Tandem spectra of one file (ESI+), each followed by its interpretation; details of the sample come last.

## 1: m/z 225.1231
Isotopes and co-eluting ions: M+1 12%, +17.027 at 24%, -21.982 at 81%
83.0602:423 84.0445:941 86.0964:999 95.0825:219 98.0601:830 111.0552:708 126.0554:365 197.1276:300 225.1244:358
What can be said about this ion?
Ion formula C11H17N2O3+; adduct and structure open. RT = 0.9 min CE 50.
Peak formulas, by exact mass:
  225.1244 C11H17N2O3+ precursor
  197.1276 C10H17N2O2+ loss of CO
  126.0554 C6H8NO2+ loss of C5H9NO
  111.0552 C5H7N2O+
  98.0601 C5H8NO+
  86.0964 C5H12N+
  84.0445 C4H6NO+
  83.0602 C4H7N2+

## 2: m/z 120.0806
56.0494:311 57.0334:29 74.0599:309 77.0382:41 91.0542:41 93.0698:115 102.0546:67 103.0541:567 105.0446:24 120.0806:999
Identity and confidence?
Ion formula C8H10N+; adduct and structure open. Possibly formed in the source. RT = 0.8 min CE 50.
Peak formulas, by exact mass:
  120.0806 C8H10N+ precursor
  103.0541 C8H7+ loss of NH3
  93.0698 C7H9+ loss of HCN
  91.0542 C7H7+ loss of CH3N
  77.0382 C6H5+ loss of C2H5N
  56.0494 C3H6N+ loss of C5H4

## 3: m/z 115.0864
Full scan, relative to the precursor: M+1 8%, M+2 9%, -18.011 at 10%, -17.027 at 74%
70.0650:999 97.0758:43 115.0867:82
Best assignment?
Ion formula C5H11N2O+; adduct and structure open. Class: Carboxylic acids and derivatives. RT = 0.9 min CE 50.
Peak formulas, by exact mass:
  115.0867 C5H11N2O+ precursor
  97.0758 C5H9N2+ loss of H2O
  70.0650 C4H8N+ loss of CH3NO
Candidates, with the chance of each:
  0.27 Ornithine, NCCCC(N)C(=O)O as [M+H-H2O]+
  0.05 prolinamide, NC(=O)C1CCCN1 as [M+H]+
  0.03 3-aminopiperidin-2-one, NC1CCCNC1=O as [M+H]+
  0.65 something else

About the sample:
Instrument: Thermo Orbitrap Exploris 240
Run type: blank
Sample: material: Bacterial cells
Project: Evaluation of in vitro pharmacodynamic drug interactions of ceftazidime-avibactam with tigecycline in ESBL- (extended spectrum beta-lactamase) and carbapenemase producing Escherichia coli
